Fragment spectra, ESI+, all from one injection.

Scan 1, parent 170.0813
[56.050,10](C3H6N+)  [70.066,29](C4H8N+)  [84.045,3](C4H6NO+)  [90.948,3]  [96.082,15](C6H10N+)  [100.040,10](C4H6NO2+)  [106.066,4](C7H8N+)  [109.077,2]
[113.964,4]  [114.055,3](C5H8NO2+)  [114.092,9](C6H12NO+)  [124.076,46](C7H10NO+)  [131.975,3]  [142.087,27](C7H12NO2+)  [146.974,7]  [152.071,6](C8H10NO2+)
[164.985,16]  [170.081,100](C8H12NO3+ precursor)
What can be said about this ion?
Composition C8H12NO3+; not identified further. Retention time: 36 s.
Ranked candidates for C8H11NO3 [M+H]+: CC1OC(=O)C2CCCN2C1=O: 13%; something else: 87%

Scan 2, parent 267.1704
[67.055,5](C5H7+)  [72.082,9](C4H10N+)  [80.036,4]  [84.081,5](C5H10N+)  [85.065,18](C5H9O+)  [86.097,9](C5H12N+)  [91.921,6]  [98.097,4](C6H12N+)
[100.976,5]  [107.050,16](C7H7O+)  [120.081,8](C8H10N+)  [137.108,28](C8H13N2+)  [168.103,12](C9H14NO2+)  [221.130,6](C12H17N2O2+)  [221.165,15](C13H21N2O+)  [267.171,100](C14H23N2O3+ precursor)
What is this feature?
Composition C14H23N2O3+; not identified further. Retention time: 37 s.

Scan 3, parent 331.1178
[123.044,15](C7H7O2+)  [149.060,100](C9H9O2+)  [161.060,5](C10H9O2+)  [165.055,10](C9H9O3+)  [295.097,10](C18H15O4+)  [313.108,16](C18H17O5+)  [331.117,4](C18H19O6+ precursor)
Which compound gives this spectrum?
Likely formula C18H18O6 ([M+H]+, ion C18H19O6+). Likely class: Furanoid lignans. Retention time: 164 s.
Ranked candidates for C18H18O6 [M+H]+: 3,4-bis[(3,4-dihydroxyphenyl)methyl]oxolan-2-one, O=C1OCC(Cc2ccc(O)c(O)c2)C1Cc1ccc(O)c(O)c1: 13%; O=C1OCC(Cc2cc(O)cc(O)c2)C1Cc1cc(O)cc(O)c1 (in silico): 6%; something else: 81%

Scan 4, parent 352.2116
[56.026,5]  [65.957,4]  [70.066,13](C4H8N+)  [72.082,13](C4H10N+)  [84.082,9](C5H10N+)  [86.097,15](C5H12N+)  [120.081,7](C8H10N+)  [204.139,19](C13H18NO+)
[222.150,12](C13H20NO2+)  [306.207,11](C18H28NO3+)  [325.771,5]  [352.213,100](C19H30NO5+ precursor)
What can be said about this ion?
Composition C19H30NO5+; not identified further. Retention time: 151 s.

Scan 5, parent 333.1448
[82.066,29](C5H8N+)  [84.081,100](C5H10N+)  [130.087,8](C6H12NO2+)  [159.044,4](C10H7O2+)  [234.092,6](C16H12NO+)  [269.128,19](C16H17N2O2+)  [287.139,63](C16H19N2O3+)  [333.145,33](C17H21N2O5+ precursor)
Identity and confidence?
Formula C17H20N2O5 ([M+H]+), rings plus double bonds: 9. No structure assigned. Retention time: 133 s.

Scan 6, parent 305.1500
[70.066,6](C4H8N+)  [84.082,5](C5H10N+)  [85.066,8](C5H9O+)  [86.097,4](C5H12N+)  [114.092,26](C6H12NO+)  [142.087,9](C7H12NO2+)  [160.097,100](C7H14NO3+)  [170.082,7](C8H12NO3+)
[241.133,18](C15H17N2O+)  [287.138,24]  [305.149,45](C16H21N2O4+ precursor)
Which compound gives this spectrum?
Likely formula C16H20N2O4 ([M+H]+, ion C16H21N2O4+). Retention time: 126 s.

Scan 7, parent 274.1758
[60.045,8](C2H6NO+)  [70.066,12](C4H8N+)  [72.081,11](C4H10N+)  [74.061,8](C3H8NO+)  [84.081,35](C5H10N+)  [86.097,100](C5H12N+)  [129.103,14](C6H13N2O+)  [130.086,6](C6H12NO2+)
[154.070,10]  [157.134,91](C8H17N2O+)  [171.077,6](C7H11N2O3+)  [172.080,10]  [173.971,6]  [175.119,9]  [185.129,27](C9H17N2O2+)  [228.106,8]
[238.182,12]  [256.191,10]
What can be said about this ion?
Likely formula C12H23N3O4 ([M+H]+, ion C12H24N3O4+). Likely class: Polypeptides. Retention time: 34 s.
Ranked candidates for C12H23N3O4 [M+H]+: Ile-Ala-Ala, CCC(C)C(N)C(=O)NC(C)C(=O)NC(C)C(=O)O: 15%; Leu-Ala-Ala, CC(C)CC(N)C(=O)NC(C)C(=O)NC(C)C(=O)O: 11%; something else: 74%

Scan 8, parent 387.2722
[70.066,47](C4H8N+)  [84.081,8](C5H10N+)  [86.097,7](C5H12N+)  [103.987,6]  [112.088,15](C5H10N3+)  [140.081,6]  [157.109,9](C6H13N4O+)  [169.134,10](C9H17N2O+)
[211.156,19](C10H19N4O+)  [215.139,8](C10H19N2O3+)  [225.171,6](C11H21N4O+)  [257.161,7](C11H21N4O3+)  [260.084,6]  [274.187,9](C11H24N5O3+)  [370.243,14]  [387.271,100](C17H35N6O4+ precursor)
What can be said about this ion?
Likely formula C17H34N6O4 ([M+H]+, ion C17H35N6O4+). Likely class: Polypeptides. Retention time: 38 s.
Ranked candidates for C17H34N6O4 [M+H]+: Arg-Val-Ile, CCC(C)C(NC(=O)C(NC(=O)C(N)CCCN=C(N)N)C(C)C)C(=O)O: 18%; Arg-Val-Leu, CC(C)CC(NC(=O)C(NC(=O)C(N)CCCN=C(N)N)C(C)C)C(=O)O: 5%; something else: 77%

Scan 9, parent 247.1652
[70.066,7](C4H8N+)  [72.082,48](C4H10N+)  [84.045,9](C4H6NO+)  [84.082,9](C5H10N+)  [86.097,76](C5H12N+)  [98.985,9]  [100.040,6](C4H6NO2+)  [102.055,6](C4H8NO2+)
[118.087,6](C5H12NO2+)  [130.123,26](C7H16NO+)  [148.061,9](C5H10NO4+)  [154.086,15](C8H12NO2+)  [158.081,16](C7H12NO3+)  [172.097,23](C8H14NO3+)  [183.112,12](C9H15N2O2+)  [201.133,8]
[229.119,7]  [247.165,100](C11H23N2O4+ precursor)
What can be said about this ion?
Composition C11H23N2O4+; not identified further. Retention time: 25 s.

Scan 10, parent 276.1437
[84.045,18](C4H6NO+)  [84.081,12](C5H10N+)  [86.097,41](C5H12N+)  [88.040,20](C3H6NO2+)  [97.029,14](C5H5O2+)  [126.055,40](C6H8NO2+)  [127.039,11](C6H7O3+)  [132.102,25](C6H14NO2+)
[138.055,100](C7H8NO2+)  [143.058,10]  [144.066,25](C6H10NO3+)  [168.066,15]  [186.076,9](C8H12NO4+)  [210.113,9](C11H16NO3+)  [212.128,22](C11H18NO3+)  [230.139,66](C11H20NO4+)
[258.133,53]  [276.144,47](C12H22NO6+ precursor)
What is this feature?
Composition C12H22NO6+; not identified further. Likely class: Carboxylic acids and derivatives. Retention time: 24 s.
Ranked candidates for C12H23NO7 [M+H-H2O]+: CC(C)CC(NC(C=O)C(O)C(O)C(O)CO)C(=O)O: 25%; CC(C)CC(NCC(=O)C(O)C(O)C(O)CO)C(=O)O: 6%; something else: 69%

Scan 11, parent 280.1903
[57.071,1](C4H9+)  [67.055,3](C5H7+)  [85.065,10](C5H9O+)  [86.097,2](C5H12N+)  [120.081,4](C8H10N+)  [121.085,4]  [123.044,1](C7H7O2+)  [150.128,26](C10H16N+)
[234.185,12](C15H24NO+)  [280.190,100](C16H26NO3+ precursor)
Best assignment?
Composition C16H26NO3+; not identified further. Retention time: 149 s.

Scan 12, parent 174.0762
[57.046,10]  [71.061,10]  [82.066,15](C5H8N+)  [87.045,15](C4H7O2+)  [104.071,8](C4H10NO2+)  [128.071,100](C6H10NO2+)  [128.107,9]  [143.082,4]
[156.102,4]  [174.076,13](C7H12NO4+ precursor)
What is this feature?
Likely formula C7H11NO4 ([M+H]+, ion C7H12NO4+). Likely class: Carboxylic acids and derivatives. Retention time: 21 s.
Ranked candidates for C7H11NO4 [M+H]+: CC(=O)C(=O)NCCCC(=O)O (in silico): 13%; 2,6-Piperidinedicarboxylic acid, O=C(O)C1CCCC(C(=O)O)N1: 5%; something else: 82%

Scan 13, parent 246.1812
[58.066,10](C3H8N+)  [72.082,30](C4H10N+)  [84.081,24](C5H10N+)  [86.097,8](C5H12N+)  [112.112,21](C7H14N+)  [129.103,9](C6H13N2O+)  [129.139,12](C7H17N2+)  [130.087,7](C6H12NO2+)
[130.123,8](C7H16NO+)  [132.077,8](C4H10N3O2+)  [146.165,12](C7H20N3+)  [147.113,11](C6H15N2O2+)  [154.086,10](C8H12NO2+)  [158.081,9](C7H12NO3+)  [172.097,15](C8H14NO3+)  [186.088,9]
[229.155,44](C11H21N2O3+)  [246.181,100](C11H24N3O3+ precursor)
Identity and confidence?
Likely formula C11H23N3O3 ([M+H]+, ion C11H24N3O3+). Likely class: Carboxylic acids and derivatives. Retention time: 20 s.
Ranked candidates for C11H23N3O3 [M+H]+: N8-succinylspermidine, NCCCNCCCCNC(=O)CCC(=O)O: 45%; something else: 55%

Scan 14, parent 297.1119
[123.044,61](C7H7O2+)  [145.065,14](C10H9O+)  [147.044,3](C9H7O2+)  [149.060,28](C9H9O2+)  [159.080,3](C11H11O+)  [161.060,16](C10H9O2+)  [187.076,32](C12H11O2+)  [191.118,7]
[209.096,7](C15H13O+)  [223.111,3]  [227.107,4](C15H15O2+)  [237.091,7](C16H13O2+)  [251.107,10](C17H15O2+)  [255.102,6](C16H15O3+)  [255.134,4]  [261.092,5](C18H13O2+)
[279.102,62](C18H15O3+)  [297.112,100](C18H17O4+ precursor)
Identity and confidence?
Composition C18H17O4+; not identified further. Retention time: 149 s.

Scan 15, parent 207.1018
[123.044,28](C7H7O2+)  [128.062,6]  [131.049,5](C9H7O+)  [137.060,7](C8H9O2+)  [143.049,9](C10H7O+)  [143.086,23](C11H11+)  [145.065,6](C10H9O+)  [147.044,7](C9H7O2+)
[148.052,5]  [149.060,15](C9H9O2+)  [159.081,8](C11H11O+)  [161.060,83](C10H9O2+)  [161.096,5](C11H13O+)  [163.076,14](C10H11O2+)  [171.081,36](C12H11O+)  [189.091,100](C12H13O2+)
[207.101,69](C12H15O3+ precursor)
What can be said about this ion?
Tentative composition C12H15O3+. Retention time: 38 s.

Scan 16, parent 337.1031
[84.081,3](C5H10N+)  [86.097,3](C5H12N+)  [216.090,6](C12H12N2O2+•)  [245.092,24](C13H13N2O3+)  [262.096,3]  [291.098,60](C14H15N2O5+)  [319.129,8]  [337.103,100](C15H17N2O7+ precursor)
Identity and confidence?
Tentative composition C15H17N2O7+. Retention time: 31 s.

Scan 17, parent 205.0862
[105.070,7](C8H9+)  [129.070,12](C10H9+)  [131.086,14](C10H11+)  [141.070,14](C11H9+)  [147.080,9]  [157.065,8](C11H9O+)  [159.081,19](C11H11O+)  [160.052,8]
[161.060,8](C10H9O2+)  [169.065,10](C12H9O+)  [175.076,100](C11H11O2+)  [177.091,9]  [187.076,34](C12H11O2+)  [205.086,66](C12H13O3+ precursor)
What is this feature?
Level 3: related to the [M+H-H2O]+ ion of 1-[3-hydroxy-2-(2-hydroxypropan-2-yl)-2,3-dihydro-1-benzofuran-5-yl]ethanone, CC(=O)c1ccc2c(c1)C(O)C(C(C)(C)O)O2, with -CH2 (-14.0157 Da). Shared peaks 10, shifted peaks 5. That gives C12H13O3+. The formula is firmer than the structure. Retention time: 162 s.

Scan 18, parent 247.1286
[70.066,18](C4H8N+)  [72.082,67](C4H10N+)  [84.045,13](C4H6NO+)  [84.081,19](C5H10N+)  [86.097,100](C5H12N+)  [98.985,14]  [100.040,11](C4H6NO2+)  [102.055,9](C4H8NO2+)
[118.087,13](C5H12NO2+)  [130.123,32](C7H16NO+)  [148.061,13](C5H10NO4+)  [154.086,20](C8H12NO2+)  [158.081,24](C7H12NO3+)  [172.097,26](C8H14NO3+)  [183.111,12]  [201.133,18]
[229.124,10]  [229.155,10]
Identity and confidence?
Likely formula C10H18N2O5 ([M+H]+, ion C10H19N2O5+). Likely class: Carboxylic acids and derivatives. Retention time: 26 s.
Ranked candidates for C10H18N2O5 [M+H]+: gamma-glutamylvaline, CC(C)C(NC(=O)CCC(N)C(=O)O)C(=O)O: 7%; H-glu-val-oh, CC(C)C(NC(=O)C(N)CCC(=O)O)C(=O)O: 5%; something else: 88%

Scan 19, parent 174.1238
[57.046,20](C2H5N2+)  [71.061,22](C3H7N2+)  [82.066,7](C5H8N+)  [86.061,4](C4H8NO+)  [87.045,29](C4H7O2+)  [88.088,4](C3H10N3+)  [104.071,18](C4H10NO2+)  [125.071,5](C6H9N2O+)
[128.071,51](C6H10NO2+)  [128.107,6]  [143.082,9](C6H11N2O2+)  [156.066,3]  [156.102,3]  [174.124,100](C7H16N3O2+ precursor)
What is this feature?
Likely formula C7H15N3O2 ([M+H]+, ion C7H16N3O2+). Likely class: Carboxylic acids and derivatives. Retention time: 23 s.
Ranked candidates for C7H15N3O2 [M+H]+: CN=C(NC)NCCCC(=O)O (in silico): 22%; something else: 78%

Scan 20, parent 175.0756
[70.066,2]  [91.055,2](C7H7+)  [105.070,11](C8H9+)  [119.049,3](C8H7O+)  [119.086,6](C9H11+)  [128.062,2]  [129.070,22](C10H9+)  [131.086,1](C10H11+)
[133.101,3]  [133.927,1]  [147.044,2](C9H7O2+)  [147.081,12](C10H11O+)  [147.117,1]  [151.938,2]  [157.065,13](C11H9O+)  [157.101,1]
[160.052,15](C10H8O2+•)  [175.076,100](C11H11O2+ precursor)
Identity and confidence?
Composition C11H11O2+; not identified further. May be an in-source fragment of scan 17. Retention time: 163 s.

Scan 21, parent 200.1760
[60.056,6]  [69.071,20](C5H9+)  [73.065,14](C4H9O+)  [86.097,4](C5H12N+)  [90.092,28](C4H12NO+)  [132.113,95](C5H14N3O+)  [200.176,100](C10H22N3O+ precursor)
Which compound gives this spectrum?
Likely formula C10H21N3O ([M+H]+, ion C10H22N3O+). Retention time: 114 s.
Ranked candidates for C10H21N3O [M+H]+: CC(C)=CCNC(=N)NCCCCO (in silico): 13%; CC(C)=CCN(CCCCO)C(=N)N (in silico): 3%; something else: 84%

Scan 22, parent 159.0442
[103.055,57](C8H7+)  [131.049,100](C9H7O+)  [159.044,58](C10H7O2+ precursor)
What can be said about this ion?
Composition C10H7O2+; not identified further. Retention time: 129 s.
Ranked candidates for C10H6O2 [M+H]+: 1,4-Naphthoquinone, O=C1C=CC(=O)c2ccccc21: 30%; 1,2-Naphthoquinone, O=C1C=Cc2ccccc2C1=O: 21%; 3-methylideneindene-1,2-dione, C=C1C(=O)C(=O)c2ccccc21: 3%; something else: 46%

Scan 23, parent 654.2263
[84.045,6](C4H6NO+)  [102.056,5](C4H8NO2+)  [105.879,4]  [120.045,100](C7H6NO+)  [130.050,5](C5H8NO3+)  [148.061,5](C5H10NO4+)  [168.065,10](C8H10NO3+)  [214.070,8]
[241.082,20]  [259.093,9](C10H15N2O6+)  [343.114,5]  [517.174,5]  [583.660,4]
Which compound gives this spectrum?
Likely formula C27H35N5O14 ([M+H]+, ion C27H36N5O14+). Likely class: Carboxylic acids and derivatives. Retention time: 33 s.
Ranked candidates for C27H35N5O14 [M+H]+: Nc1ccc(C(=O)NC(CCC(=O)NC(CCC(=O)NC(CCC(=O)NC(CCC(=O)O)C(=O)O)C(=O)O)C(=O)O)C(=O)O)cc1 (in silico): 22%; something else: 78%

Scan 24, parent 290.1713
[60.045,8](C2H6NO+)  [70.066,17](C4H8N+)  [72.082,8](C4H10N+)  [74.061,7](C3H8NO+)  [84.081,6](C5H10N+)  [85.029,5](C4H5O2+)  [86.097,58](C5H12N+)  [87.056,7](C3H7N2O+)
[116.071,9](C5H10NO2+)  [128.107,6](C7H14NO+)  [129.102,6](C6H13N2O+)  [143.118,24](C7H15N2O+)  [173.129,100](C8H17N2O2+)  [180.066,8](C9H10NO3+)  [187.144,15](C9H19N2O2+)  [201.124,19](C9H17N2O3+)
[226.071,17]  [272.162,6](C12H22N3O4+)
Annotation?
Likely formula C12H23N3O5 ([M+H]+, ion C12H24N3O5+). Retention time: 32 s.
Ranked candidates for C12H23N3O5 [M+H]+: Gly-Thr-Ile, CCC(C)C(NC(=O)C(NC(=O)CN)C(C)O)C(=O)O: 8%; Ser-Ala-Ile, CCC(C)C(NC(=O)C(C)NC(=O)C(N)CO)C(=O)O: 4%; Gly-Ile-Thr, CCC(C)C(NC(=O)CN)C(=O)NC(C(=O)O)C(C)O: 4%; something else: 84%

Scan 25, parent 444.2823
[70.066,7](C4H8N+)  [72.082,100](C4H10N+)  [84.045,5](C4H6NO+)  [84.081,5](C5H10N+)  [86.097,9](C5H12N+)  [129.102,28](C6H13N2O+)  [130.049,4]  [157.098,17](C7H13N2O2+)
[171.150,9](C9H19N2O+)  [189.123,10](C8H17N2O3+)  [199.145,9](C10H19N2O2+)  [211.145,11](C11H19N2O2+)  [252.793,5]  [256.166,30](C12H22N3O3+)  [319.946,4]
Annotation?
Likely formula C20H37N5O6 ([M+H]+, ion C20H38N5O6+). Likely class: Carboxylic acids and derivatives. Retention time: 125 s.
Ranked candidates for C20H37N5O6 [M+H]+: CC(NC(=O)C(NC(=O)C(NC(=O)C(NC(=O)CN)C(C)C)C(C)C)C(C)C)C(=O)O (in silico): 12%; CC(NC(=O)C(NC(=O)C(NC(=O)CN)C(C)C)C(C)C)C(=O)NC(C(=O)O)C(C)C (in silico): 3%; something else: 85%

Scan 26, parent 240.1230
[67.055,3](C5H7+)  [70.066,3](C4H8N+)  [84.045,3](C4H6NO+)  [84.081,6](C5H10N+)  [85.065,18](C5H9O+)  [109.077,11]  [110.061,35](C6H8NO+)  [123.068,3]
[124.087,3]  [126.103,3]  [129.102,14]  [140.034,5](C6H6NO3+)  [150.055,8](C8H8NO2+)  [153.066,3]  [170.093,4]  [194.081,23](C10H12NO3+)
[194.118,25](C11H16NO2+)  [240.124,100](C12H18NO4+ precursor)
Identity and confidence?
Likely formula C12H17NO4 ([M+H]+, ion C12H18NO4+). Retention time: 27 s.

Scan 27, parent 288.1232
[70.066,12](C4H8N+)  [72.081,6](C4H10N+)  [84.081,6](C5H10N+)  [86.097,15](C5H12N+)  [91.923,4]  [121.065,100](C8H9O+)  [129.103,9]  [166.050,9](C8H8NO3+)
[167.058,34](C8H9NO3+•)  [175.120,7]  [288.123,76](C16H18NO4+ precursor)
Best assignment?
Composition C16H18NO4+; not identified further. Retention time: 132 s.

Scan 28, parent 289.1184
[70.066,7](C4H8N+)  [72.082,10](C4H10N+)  [75.921,5]  [86.097,12](C5H12N+)  [89.090,6]  [146.060,7](C9H8NO+)  [170.097,59](C12H12N+)  [180.081,19](C13H10N+)
[188.071,16](C11H10NO2+)  [198.091,6](C13H12NO+)  [208.200,6]  [210.091,9]  [216.102,100](C13H14NO2+)  [243.114,10](C14H15N2O2+)  [272.092,57](C15H14NO4+)  [289.119,26](C15H17N2O4+ precursor)
Which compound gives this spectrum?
Likely formula C15H16N2O4 ([M+H]+, ion C15H17N2O4+). Retention time: 129 s.
Ranked candidates for C15H16N2O4 [M+H]+: O=C(O)CCC1NC(C(=O)O)Cc2c1[nH]c1ccccc21: 27%; something else: 73%

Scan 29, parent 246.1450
[69.071,22](C5H9+)  [72.081,23](C4H10N+)  [84.081,27](C5H10N+)  [86.097,54](C5H12N+)  [87.056,49](C3H7N2O+)  [98.024,15](C4H4NO2+)  [110.024,24](C5H4NO2+)  [129.103,21](C6H13N2O+)
[132.102,15](C6H14NO2+)  [141.102,68](C7H13N2O+)  [147.113,21](C6H15N2O2+)  [166.086,100](C9H12NO2+)  [187.108,63](C8H15N2O3+)  [200.128,25]  [200.141,18]  [212.092,99]
[229.118,44](C10H17N2O4+)  [246.146,16](C10H20N3O4+ precursor)
Best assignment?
Likely formula C10H19N3O4 ([M+H]+, ion C10H20N3O4+). Likely class: Carboxylic acids and derivatives. Retention time: 31 s.
Ranked candidates for C10H19N3O4 [M+H]+: Asparaginyl-Isoleucine, CCC(C)C(NC(=O)C(N)CC(N)=O)C(=O)O: 18%; Asn-Leu, CC(C)CC(NC(=O)C(N)CC(N)=O)C(=O)O: 4%; something else: 78%

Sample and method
Sample origin: Homo sapiens
MS platform: Q Exactive
Study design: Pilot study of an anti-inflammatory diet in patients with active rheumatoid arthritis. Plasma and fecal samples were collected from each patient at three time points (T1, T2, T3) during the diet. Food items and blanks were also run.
Run details: material: feces; treatment: anti-inflammatory diet; method: C18 reverse phase, ESI positive, Q Exactive; extract: methanol-water (1:1); clinical group: rheumatoid arthritis; time: visit T3
Title: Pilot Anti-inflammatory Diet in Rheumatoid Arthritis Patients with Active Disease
